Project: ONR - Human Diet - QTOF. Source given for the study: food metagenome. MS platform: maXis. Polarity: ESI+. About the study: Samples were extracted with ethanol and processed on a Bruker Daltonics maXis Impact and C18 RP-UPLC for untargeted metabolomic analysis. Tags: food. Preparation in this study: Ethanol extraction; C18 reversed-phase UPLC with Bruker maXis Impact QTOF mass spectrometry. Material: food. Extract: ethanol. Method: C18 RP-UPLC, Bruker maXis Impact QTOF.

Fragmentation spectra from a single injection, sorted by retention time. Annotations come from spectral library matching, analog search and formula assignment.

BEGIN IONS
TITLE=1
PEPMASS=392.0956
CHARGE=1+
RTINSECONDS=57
203.053 16 C6H12NaO6+ loss of C10H7NO3
207.023 4
230.043 100 C10H9NNaO4+ loss of C6H10O5
231.046 8
392.095 51 C16H19NNaO9+ (precursor)
END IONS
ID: Ion C16H19NNaO9+, likely [M+Na]+ of C16H19NO9; structure open. Estimated probability 0.97.
Chance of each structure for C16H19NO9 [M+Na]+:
O=C(O)CC1(OC2OC(CO)C(O)C(O)C2O)C(=O)Nc2ccccc21, p=16%
other, p=84%

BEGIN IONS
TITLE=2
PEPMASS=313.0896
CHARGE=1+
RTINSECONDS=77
84.961 1
131.000 1
150.026 1
151.036 18 C6H8NaO3+ loss of C6H10O5
152.040 2
156.891 1
185.011 1
185.041 11 C6H10NaO5+ loss of C6H8O3
189.036 1
285.094 4 C11H18NaO7+ loss of CO
286.099 1
313.089 100 C12H18NaO8+ (precursor)
END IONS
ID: Ion C12H18NaO8+, likely [M+Na]+ of C12H18O8; structure open. Estimated probability 0.97.
Chance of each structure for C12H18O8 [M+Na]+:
2,5-dimethyl-4-hydroxy-3(2H)-furanone beta-glucopyranoside, CC1=C(OC2OC(CO)C(O)C(O)C2O)C(=O)C(C)O1, p=46%
CC1=C(OC2OC(CO)C(O)C(O)C2O)OC(C)C1=O, p=4%
other, p=50%

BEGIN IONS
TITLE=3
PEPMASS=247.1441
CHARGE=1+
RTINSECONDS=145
118.065 48 C8H8N+ loss of C6H11NO2
142.065 7 C10H8N+ loss of C4H11NO2
143.073 14 C10H9N+•
144.081 30 C10H10N+ loss of C4H9NO2
146.060 100 C9H8NO+ loss of C5H11NO
147.064 8
170.060 12 C11H8NO+ loss of C3H11NO
188.071 37 C11H10NO2+ loss of C3H9N
END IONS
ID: Composition C14H19N2O2+; not identified further. Class: Carboxylic acids and derivatives. Estimated probability 1.00.

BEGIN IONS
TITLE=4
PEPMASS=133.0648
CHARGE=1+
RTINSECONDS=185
77.039 35 C6H5+ loss of C3H4O
78.044 5
79.054 39 C6H7+ loss of C3H2O
89.037 6
94.041 18 C6H6O+•
95.050 14
103.054 84 C8H7+ loss of CH2O
104.059 15
105.045 8
105.070 100 C8H9+ loss of CO
106.073 14
107.049 28 C7H7O+ loss of C2H2
115.055 46 C9H7+ loss of H2O
116.057 8
118.045 12
126.997 5
131.049 32
133.065 54 C9H9O+ (precursor)
END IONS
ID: Composition C9H9O+; not identified further. Estimated probability 0.99.
Chance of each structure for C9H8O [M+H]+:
2H-1-Benzopyran, C1=Cc2ccccc2OC1, p=17%
4-prop-2-ynylphenol, C#CCc1ccc(O)cc1, p=8%
other, p=75%

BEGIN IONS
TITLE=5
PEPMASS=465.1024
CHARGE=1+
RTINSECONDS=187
123.044 14 C7H7O2+
140.068 10
149.024 7 C8H5O3+
153.019 13 C7H5O4+
165.057 8
179.033 16 C9H7O4+
219.022 6
231.056 7
259.059 17
271.060 100 C15H11O5+ loss of C6H10O7
272.063 23
287.056 7 C15H11O6+ loss of C6H10O6
305.067 6
317.098 8
319.040 9
321.082 6
337.054 8
429.074 6
END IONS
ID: Composition C21H21O12+; not identified further. Estimated probability 0.96.

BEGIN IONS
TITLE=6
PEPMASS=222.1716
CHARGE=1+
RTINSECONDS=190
121.075 20 C7H9N2+ loss of C4H11N3
122.084 11 C7H10N2+•
139.088 6
163.123 100 C10H15N2+ loss of CH5N3
164.126 8
END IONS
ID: Ion C11H20N5+, likely [M+H]+ of C11H19N5; structure open. Class: Diazines. Estimated probability 0.99.

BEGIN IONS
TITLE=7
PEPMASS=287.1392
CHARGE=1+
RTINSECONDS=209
181.076 7 C12H9N2+ loss of C4H10O3
182.084 22 C12H10N2+•
183.089 6
193.076 12 C13H9N2+ loss of C3H10O3
195.091 16 C13H11N2+ loss of C3H8O3
197.071 5 C12H9N2O+ loss of C4H10O2
206.085 20 C14H10N2+•
207.091 16 C14H11N2+ loss of C2H8O3
208.099 42 C14H12N2+•
209.107 50 C14H13N2+ loss of C2H6O3
210.109 9
221.109 6
223.123 7 C15H15N2+ loss of CH2O2 + H2O
233.107 22 C16H13N2+ loss of 3 H2O
251.118 33 C16H15N2O+ loss of 2 H2O
269.129 100 C16H17N2O2+ loss of H2O
270.133 11
287.139 6 C16H19N2O3+ (precursor)
END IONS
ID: Ion C16H19N2O3+, likely [M+H]+ of C16H18N2O3; structure open. Estimated probability 1.00.
Chance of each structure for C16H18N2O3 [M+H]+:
5-(9H-pyrido[3,4-b]indol-1-yl)pentane-1,2,5-triol, OCC(O)CCC(O)c1nccc2c1[nH]c1ccccc12 (in silico), p=7%
CC(C(O)CO)C(O)c1nccc2c1[nH]c1ccccc12 (in silico), p=5%
OCC(O)C(O)CCc1nccc2c1[nH]c1ccccc12 (in silico), p=3%
other, p=85%

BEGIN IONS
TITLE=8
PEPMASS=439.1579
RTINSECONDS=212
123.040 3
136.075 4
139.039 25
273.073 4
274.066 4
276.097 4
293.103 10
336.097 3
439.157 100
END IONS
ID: Unknown.

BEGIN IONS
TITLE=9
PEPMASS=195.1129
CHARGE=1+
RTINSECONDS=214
80.050 4 C5H6N+ loss of C5H9NO2
107.061 8 C6H7N2+ loss of C4H8O2
121.076 16 C7H9N2+ loss of C3H6O2
122.083 27 C7H10N2+•
123.092 32 C7H11N2+ loss of C3H4O2
135.091 10 C8H11N2+ loss of C2H4O2
136.099 8
149.107 100 C9H13N2+ loss of CH2O2
150.111 4
END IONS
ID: Ion C10H15N2O2+, likely [M+H]+ of C10H14N2O2; structure open. Estimated probability 0.96.
Chance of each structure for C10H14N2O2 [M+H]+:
4-(5,6-dimethylpyrazin-2-yl)butanoic acid, Cc1ncc(CCCC(=O)O)nc1C, p=10%
Cc1cnc(C)c(CCCC(=O)O)n1 (in silico), p=7%
Cc1cnc(CCCC(=O)O)c(C)n1 (in silico), p=4%
other, p=79%

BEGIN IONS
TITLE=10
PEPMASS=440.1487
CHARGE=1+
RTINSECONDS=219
76.022 7 C2H6NS+
105.070 13
116.016 5 C4H6NOS+
130.049 6 C5H8NO3+
133.065 100 C9H9O+
134.068 9
144.011 6 C5H6NO2S+
162.022 26 C5H8NO3S+
179.049 28
233.059 11
308.092 11
END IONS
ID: Level 3: related to the [M+H]+ ion of a known compound, COc1cc(CNC(CCC(=O)NC(CS)C(=O)NCC(=O)O)C(=O)O)cc(OC)c1O, with -H2O2 (-34.0055 Da). So [M+H]+ of C19H25N3O7S. Reads as H2O2 fewer.

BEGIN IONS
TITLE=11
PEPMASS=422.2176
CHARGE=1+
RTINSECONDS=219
107.049 15 C7H7O+
119.050 9
135.080 9 C9H11O+
137.059 49 C8H9O2+
147.044 18 C9H7O2+
151.076 22 C9H11O2+
161.060 50 C10H9O2+
161.098 16
162.065 14
163.075 100 C10H11O2+
175.076 9 C11H11O2+
179.070 9 C10H11O3+
181.086 19 C10H13O3+
189.091 53 C12H13O2+
207.103 30
285.112 10
287.128 11 C17H19O4+ loss of C5H13NO3
311.127 22 C19H19O4+ loss of C3H13NO3
END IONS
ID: Ion C22H32NO7+, likely [M+NH4]+ of C22H28O7; structure open. Estimated probability 0.98.

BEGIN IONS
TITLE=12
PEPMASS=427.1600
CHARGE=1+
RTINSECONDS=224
81.034 9 C5H5O+
85.029 28 C4H5O2+
91.055 7 C7H7+
97.028 9 C5H5O2+
99.045 34 C5H7O2+
103.039 54 C4H7O3+
109.030 23
110.034 8
121.065 95 C8H9O+
122.067 16
127.039 100 C6H7O3+
128.047 9
156.098 6
175.073 8
185.062 7
187.064 13
253.069 9
358.214 6
END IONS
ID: Composition C20H27O10+; not identified further. Estimated probability 1.00.
Chance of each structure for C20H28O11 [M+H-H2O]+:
CC(O)(CC(=O)O)CC(=O)OCC1OC(Oc2ccc(CCO)cc2)C(O)C(O)C1O, p=21%
other, p=79%

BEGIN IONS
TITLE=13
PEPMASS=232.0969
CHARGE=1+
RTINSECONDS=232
79.054 4 C6H7+ loss of C7H7NO3
91.054 12 C7H7+ loss of C6H7NO3
103.055 39 C8H7+ loss of C5H7NO3
107.049 11 C7H7O+ loss of C6H7NO2
120.081 11 C8H10N+ loss of C5H4O3
130.065 27 C9H8N+ loss of C4H6O3
131.070 4
142.066 6
143.072 15
156.080 6
158.095 8
168.080 8 C12H10N+ loss of CH2O2 + H2O
184.075 24 C12H10NO+ loss of CH4O2
186.091 100 C12H12NO+ loss of CH2O2
187.095 7
END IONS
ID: Ion C13H14NO3+, likely [M+H]+ of C13H13NO3; structure open. Class: Carboxylic acids and derivatives. Estimated probability 0.92.
Chance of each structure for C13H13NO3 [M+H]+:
2-(furan-2-ylamino)-3-phenylpropanoic acid, O=C(O)C(Cc1ccccc1)Nc1ccco1, p=14%
O=C(O)C(Cc1ccccc1)N1CC=CC1=O (in silico), p=14%
2-(but-3-ynoylamino)-3-phenylpropanoic acid, C#CCC(=O)NC(Cc1ccccc1)C(=O)O, p=3%
other, p=69%

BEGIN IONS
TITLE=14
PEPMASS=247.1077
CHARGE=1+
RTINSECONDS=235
118.065 25 C8H8N+ from *c1c[nH]c2ccccc12
120.079 4
130.065 32 C9H8N+ indolylmethyl (quinolinium)
132.081 50 C9H10N+ from *Cc1c[nH]c2ccccc12
142.065 19 C10H8N+ loss of C3H7NO3
143.071 9
144.081 23 C10H10N+ loss of C3H5NO3
146.060 66 C9H8NO+ loss of C4H7NO2
147.064 6
158.083 5
159.091 100 C10H11N2+ tryptophan immonium
160.095 11
169.075 4 C11H9N2+ loss of C2H6O3
170.060 33 C11H8NO+ loss of C2H7NO2
188.070 51 C11H10NO2+ from *C(Cc1c[nH]c2ccccc12)C(=O)O
189.075 6
END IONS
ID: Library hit: N-Acetyltryptophan; C13H14N2O3; [M+H]+; c12ccccc1[nH]cc2CC(NC(C)=O)C(=O)O. A positional isomer or stereoisomer could give the same spectrum.

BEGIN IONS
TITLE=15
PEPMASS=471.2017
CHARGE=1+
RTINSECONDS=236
95.012 23 C5H3O2+
95.049 9 C6H7O+
105.071 9 C8H9+
133.064 17 C9H9O+
161.060 100 C10H9O2+
162.063 12
175.074 9
187.075 10 C12H11O2+
197.098 9
205.050 13 C11H9O4+
213.092 14
215.105 10
271.060 73
339.197 12 C22H27O3+ loss of C4H4O5
367.191 15 C23H27O4+ loss of C3H4O4
425.196 82 C25H29O6+ loss of CH2O2
426.201 25
453.187 10
END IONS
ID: Tentative: Limonin (C26H30O8, [M+H]+), CC1(C)OC2CC(=O)OCC23C1CC(=O)C1(C)C3CCC2(C)C(c3ccoc3)OC(=O)C3OC321, or a close isomer.

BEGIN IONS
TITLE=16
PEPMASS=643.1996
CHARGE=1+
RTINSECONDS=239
171.042 6 C9H8NaO2+
185.042 30 C6H10NaO5+
333.094 100 C15H18NaO7+
334.098 18
END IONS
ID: Composition C30H36NaO14+; not identified further. Estimated probability 1.00.

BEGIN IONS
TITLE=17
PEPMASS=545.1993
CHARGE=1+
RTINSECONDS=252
203.055 2 C8H11O6+
222.047 1
287.047 2
339.115 1
350.134 5 C16H23NaO7+•
351.142 3 C16H24NaO7+ loss of C10H10O4
361.026 3
362.028 1
365.138 3
366.136 1
543.159 2
545.199 100 C26H34NaO11+ (precursor)
END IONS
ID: Composition C26H34NaO11+; not identified further. Estimated probability 0.94.

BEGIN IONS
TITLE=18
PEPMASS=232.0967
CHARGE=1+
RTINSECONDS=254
91.055 100 C7H7+ loss of C6H7NO3
92.058 7
131.086 7 C10H11+ loss of C3H3NO3
158.096 64 C11H12N+ loss of C2H2O3
159.099 8
186.092 68 C12H12NO+ loss of CH2O2
187.093 6
END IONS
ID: Ion C13H14NO3+, likely [M+H]+ of C13H13NO3; structure open. Estimated probability 0.86.
Chance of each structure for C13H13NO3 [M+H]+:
O=C(O)C(Cc1ccccc1)N1CC=CC1=O (in silico), p=9%
O=C(O)C1CCC(=O)N1C=Cc1ccccc1 (in silico), p=4%
1-benzyl-3-oxa-8-azabicyclo[3.2.1]octane-2,4-dione, O=C1OC(=O)C2(Cc3ccccc3)CCC1N2, p=4%
other, p=83%

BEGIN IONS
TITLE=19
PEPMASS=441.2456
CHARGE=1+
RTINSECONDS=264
201.036 23 C6H10NaO6+
203.053 39 C6H12NaO6+
204.057 3
261.184 13
262.183 4
263.199 17
264.201 3
279.190 2
439.232 3
441.246 100 C21H38NaO8+ (precursor)
END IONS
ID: Ion C21H38NaO8+, likely [M+Na]+ of C21H38O8; structure open. Estimated probability 0.97.

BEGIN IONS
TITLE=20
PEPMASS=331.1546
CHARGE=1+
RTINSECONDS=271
129.069 14 C10H9+
137.059 100 C8H9O2+ loss of C11H14O3
151.038 17 C8H7O3+ loss of C11H16O2
151.075 36 C9H11O2+ loss of C10H12O3
163.077 17
167.087 18
193.102 13
195.080 35 C14H11O+ loss of C5H12O4
210.066 14
223.075 13
224.084 14 C15H12O2+•
227.107 38 C15H15O2+ loss of C4H8O3
253.085 26 C16H13O3+ loss of C3H10O2
253.120 18
255.103 17
267.102 18 C17H15O3+ loss of C2H8O2
272.103 13
285.113 18 C17H17O4+ loss of C2H6O
END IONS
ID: Ion C19H23O5+, likely [M+H]+ of C19H22O5; structure open. Estimated probability 0.96.

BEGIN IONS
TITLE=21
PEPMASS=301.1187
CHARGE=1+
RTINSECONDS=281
167.073 5
168.081 13 C12H10N+ loss of C4H7NO4
178.065 14 C13H8N+ loss of C3H9NO4
195.092 100 C13H11N2+ loss of C3H6O4
196.074 6
196.097 10
213.099 7
241.097 18 C14H13N2O2+ loss of C2H4O2
242.099 5
259.109 7
269.092 18 C15H13N2O3+ loss of CH4O
270.094 5
287.104 10
END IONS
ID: Ion C16H17N2O4+, likely [M+H]+ of C16H16N2O4; structure open. Class: Carboxylic acids and derivatives. Estimated probability 0.98.
Chance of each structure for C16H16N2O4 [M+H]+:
COC(=O)c1ccc(NC(Cc2ccccc2)C(=O)O)cn1 (in silico), p=22%
other, p=78%

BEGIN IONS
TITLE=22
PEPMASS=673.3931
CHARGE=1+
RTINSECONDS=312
185.044 5 C8H9O5+
511.338 18 C30H48NaO5+ loss of C6H10O5
512.352 5
673.392 100 C36H58NaO10+ (precursor)
END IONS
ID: Ion C36H58NaO10+, likely [M+Na]+ of C36H58O10; structure open. Estimated probability 0.96.
Chance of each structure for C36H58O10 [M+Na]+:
Pedunculoside, CC1CCC2(C(=O)OC3OC(CO)C(O)C(O)C3O)CCC3(C)C(=CCC4C5(C)CCC(O)C(C)(CO)C5CCC43C)C2C1(C)O, p=7%
CC1C(CO)CCC2(C(=O)OC3OC(CO)C(O)C(O)C3O)CCC3(C)C(=CCC4C5(C)CC(O)C(O)C(C)(C)C5CCC43C)C12, p=4%
Rosamultin, CC1CCC2(C(=O)OC3OC(CO)C(O)C(O)C3O)CCC3(C)C(=CCC4C5(C)CC(O)C(O)C(C)(C)C5CCC43C)C2C1(C)O, p=3%
other, p=86%

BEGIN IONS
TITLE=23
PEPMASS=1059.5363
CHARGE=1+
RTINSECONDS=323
83.050 12 C5H7O+
111.044 52 C6H7O2+
129.055 5 C6H9O3+
141.018 7 C6H5O4+
153.055 17 C8H9O3+
171.065 61 C8H11O4+
172.071 6
231.086 100 C10H15O6+
232.089 15
437.344 5
END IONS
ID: Composition C52H83O22+; not identified further. Estimated probability 0.99.

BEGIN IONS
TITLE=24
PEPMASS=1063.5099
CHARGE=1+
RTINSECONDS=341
135.002 7
197.130 5
231.086 5 C10H15O6+
269.065 13 C12H13O7+
299.075 8 C11H16NaO8+
343.064 5 C12H16NaO10+
361.071 31 C21H13O6+
362.079 6 C21H14O6+•
725.431 18
1063.507 100 C52H80NaO21+ (precursor)
END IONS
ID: Ion C52H80NaO21+, likely [M+Na]+ of C52H80O21; structure open. Estimated probability 0.93.

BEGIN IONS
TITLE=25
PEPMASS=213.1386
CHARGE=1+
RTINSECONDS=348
121.076 15 C7H9N2+ loss of C7H8
122.084 100 C7H10N2+•
123.087 5
135.092 4 C8H11N2+ loss of C6H6
213.138 28 C14H17N2+ (precursor)
END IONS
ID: Ion C14H17N2+, likely [M+H]+ of C14H16N2; structure open. Estimated probability 1.00.
Chance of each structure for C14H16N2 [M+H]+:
3,5-dimethyl-2-(2-phenylethyl)pyrazine, Cc1cnc(CCc2ccccc2)c(C)n1, p=9%
2,5-dimethyl-3-(2-phenylethyl)pyrazine, Cc1cnc(C)c(CCc2ccccc2)n1 (in silico), p=3%
other, p=88%

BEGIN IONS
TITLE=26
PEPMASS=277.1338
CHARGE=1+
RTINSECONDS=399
91.054 8 C7H7+ loss of C11H10N2O
115.055 11 C9H7+ loss of C9H10N2O
118.065 3 C8H8N+ loss of C10H9NO
130.066 3 C9H8N+ loss of C9H9NO
142.065 36 C10H8N+ loss of C8H9NO
143.071 13
144.079 4
146.060 27 C9H8NO+ loss of C9H9N
147.064 4
160.076 25 C10H10NO+ loss of C8H7N
161.078 4
169.074 5
170.060 26 C11H8NO+ loss of C7H9N
171.065 8
249.138 33 C17H17N2+ loss of CO
274.275 3
275.278 4
277.133 100 C18H17N2O+ (precursor)
END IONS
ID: Composition C18H17N2O+; not identified further. Estimated probability 1.00.

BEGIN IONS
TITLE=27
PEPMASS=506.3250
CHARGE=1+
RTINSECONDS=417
72.082 28 C4H10N+
86.097 8 C5H12N+
95.087 7
104.107 21 C5H14NO+
109.103 9
119.085 7 C9H11+
121.098 5
133.101 6 C10H13+
147.118 5
170.060 7 C11H8NO+
184.073 100 C5H15NO4P+
185.081 6 C9H13O4+
313.280 10
337.274 87 C21H37O3+ loss of C4H12NO4P
338.277 22
339.280 6
363.291 25
364.292 10
END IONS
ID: [M+H]+ of LPC 17:2, C25H48NO7P (rule-based lipid annotation). The chain is known only by its carbons and double bonds.

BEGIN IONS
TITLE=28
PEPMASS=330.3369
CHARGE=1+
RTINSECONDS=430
70.067 1
88.075 3
102.090 3
106.087 7
286.311 2 C18H40NO+ loss of C2H4O
312.327 14 C20H42NO+ loss of H2O
313.333 2
317.183 2
318.183 1
330.337 100 C20H44NO2+ (precursor)
END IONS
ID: Composition C20H44NO2+; not identified further. Estimated probability 1.00.

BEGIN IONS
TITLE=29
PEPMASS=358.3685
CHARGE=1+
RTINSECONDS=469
70.065 1
88.076 5
102.092 2
106.087 6
296.330 1
314.342 1 C20H44NO+ loss of C2H4O
340.358 12 C22H46NO+ loss of H2O
341.362 3
342.369 1
358.368 100 C22H48NO2+ (precursor)
END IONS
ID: Composition C22H48NO2+; not identified further. Estimated probability 1.00.
